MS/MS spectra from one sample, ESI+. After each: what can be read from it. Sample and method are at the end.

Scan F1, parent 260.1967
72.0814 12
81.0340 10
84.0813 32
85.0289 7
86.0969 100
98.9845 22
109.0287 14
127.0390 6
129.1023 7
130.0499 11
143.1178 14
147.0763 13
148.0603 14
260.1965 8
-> Assigned ions: 143.1178 C7H15N2O+, 109.0287 C6H5O2+, 86.0969 C5H12N+, 84.0813 C5H10N+. C12H26N3O3+; most likely C12H25N3O3 as [M+H]+. No structure assigned. Elutes at 0.3 min.

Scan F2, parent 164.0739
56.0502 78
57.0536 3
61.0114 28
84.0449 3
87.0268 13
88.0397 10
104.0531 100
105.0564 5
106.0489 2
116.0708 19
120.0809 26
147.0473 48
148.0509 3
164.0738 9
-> Losses: H3N (ammonia) to 147.0473. [M+H]+ of Methionine methyl ester (C6H13NO2S); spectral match. COC(=O)C(N)CCSC. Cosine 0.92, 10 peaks. Elutes at 0.5 min.

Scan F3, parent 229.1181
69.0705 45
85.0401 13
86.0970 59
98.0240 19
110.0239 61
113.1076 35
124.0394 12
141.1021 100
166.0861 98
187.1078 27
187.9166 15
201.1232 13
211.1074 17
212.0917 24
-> Peaks explained: 166.0861 C9H12NO2+, 141.1021 C7H13N2O+, 110.0239 C5H4NO2+, 86.0970 C5H12N+. Ion formula C10H17N2O4+; adduct and structure open. Elutes at 0.6 min.

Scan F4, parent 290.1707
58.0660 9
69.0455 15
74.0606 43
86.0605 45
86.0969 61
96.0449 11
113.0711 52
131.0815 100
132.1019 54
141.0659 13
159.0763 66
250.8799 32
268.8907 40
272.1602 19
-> Fragment formulas: 159.0763 C6H11N2O3+, 131.0815 C5H11N2O2+. C12H24N3O5+; most likely C12H23N3O5 as [M+H]+. No structure assigned. Elutes at 0.7 min.
Structure candidates for C12H23N3O5 [M+H]+, most likely first: Gly-Thr-Leu, CC(C)CC(NC(=O)C(NC(=O)CN)C(C)O)C(=O)O (0.12); Ser-Ala-Leu, CC(C)CC(NC(=O)C(C)NC(=O)C(N)CO)C(=O)O (0.03); something else (0.85)

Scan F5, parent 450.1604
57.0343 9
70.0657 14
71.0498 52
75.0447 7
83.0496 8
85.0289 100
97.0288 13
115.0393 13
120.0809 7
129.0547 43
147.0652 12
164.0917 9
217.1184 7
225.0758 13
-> C18H28NO12+; most likely C18H24O12 as [M+NH4]+. No structure assigned. Likely class: Organooxygen compounds. Elutes at 2.2 min.

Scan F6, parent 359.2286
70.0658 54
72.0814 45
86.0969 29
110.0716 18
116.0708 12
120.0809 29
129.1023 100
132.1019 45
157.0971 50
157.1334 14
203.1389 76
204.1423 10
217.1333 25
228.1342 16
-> Peaks explained: 203.1389 C9H19N2O3+, 129.1023 C6H13N2O+. C16H31N4O5+; most likely C16H30N4O5 as [M+H]+. No structure assigned. Likely class: Polypeptides. Elutes at 2.4 min.
Structure candidates for C16H30N4O5 [M+H]+, most likely first: CCC(C)C(NC(=O)C(C)NC(=O)C(NC(=O)CN)C(C)C)C(=O)O (in silico) (0.13); something else (0.87)

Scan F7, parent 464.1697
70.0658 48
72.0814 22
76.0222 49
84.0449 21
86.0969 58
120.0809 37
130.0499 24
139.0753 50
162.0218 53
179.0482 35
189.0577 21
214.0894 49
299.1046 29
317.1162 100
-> Fragments: 317.1162 C13H21N2O5S+, 214.0894 C10H16NO2S+, 162.0218 C5H8NO3S+, 139.0753 C8H11O2+, 86.0969 C5H12N+, 76.0222 C2H6NS+. C18H30N3O9S+; most likely C18H29N3O9S as [M+H]+. No structure assigned. Likely class: Carboxylic acids and derivatives. Elutes at 2.6 min.

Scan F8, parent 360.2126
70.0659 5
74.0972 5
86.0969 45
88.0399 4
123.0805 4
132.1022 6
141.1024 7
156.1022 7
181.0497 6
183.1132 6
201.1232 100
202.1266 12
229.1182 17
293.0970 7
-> Assigned ions: 229.1182 C10H17N2O4+, 201.1232 C9H17N2O3+, 141.1024 C7H13N2O+, 86.0969 C5H12N+. C16H30N3O6+; most likely C16H29N3O6 as [M+H]+. No structure assigned. Elutes at 2.6 min.

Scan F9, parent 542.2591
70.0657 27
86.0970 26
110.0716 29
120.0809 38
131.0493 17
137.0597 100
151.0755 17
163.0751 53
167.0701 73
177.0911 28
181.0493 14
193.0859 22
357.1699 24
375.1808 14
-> Assigned ions: 193.0859 C11H13O3+, 177.0911 C11H13O2+, 167.0701 C9H11O3+, 163.0751 C10H11O2+, 151.0755 C9H11O2+, 137.0597 C8H9O2+. Ion formula C26H40NO11+; adduct and structure open. Elutes at 3.0 min.

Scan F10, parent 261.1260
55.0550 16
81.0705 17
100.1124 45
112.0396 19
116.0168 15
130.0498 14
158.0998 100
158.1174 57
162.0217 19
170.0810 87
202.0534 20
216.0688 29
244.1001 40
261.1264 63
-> Main product ions: 244.1001 C11H18NO3S+, 216.0688 C9H14NO3S+, 170.0810 C8H12NO3+, 158.1174 C8H16NO2+, 158.0998 C8H16NS+, 100.1124 C6H14N+. C11H21N2O3S+; most likely C11H20N2O3S as [M+H]+. No structure assigned. Likely class: Carboxylic acids and derivatives. Elutes at 3.0 min.
Structure candidates for C11H20N2O3S [M+H]+, most likely first: 2-[(2-pentyl-1,3-thiazolidine-4-carbonyl)amino]acetic acid, CCCCCC1NC(C(=O)NCC(=O)O)CS1 (0.48); something else (0.52)

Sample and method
Organism or sample type: Homo sapiens
Acquired on: Q Exactive
Study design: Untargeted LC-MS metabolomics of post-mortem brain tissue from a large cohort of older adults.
Sample: material: brain tissue
Project: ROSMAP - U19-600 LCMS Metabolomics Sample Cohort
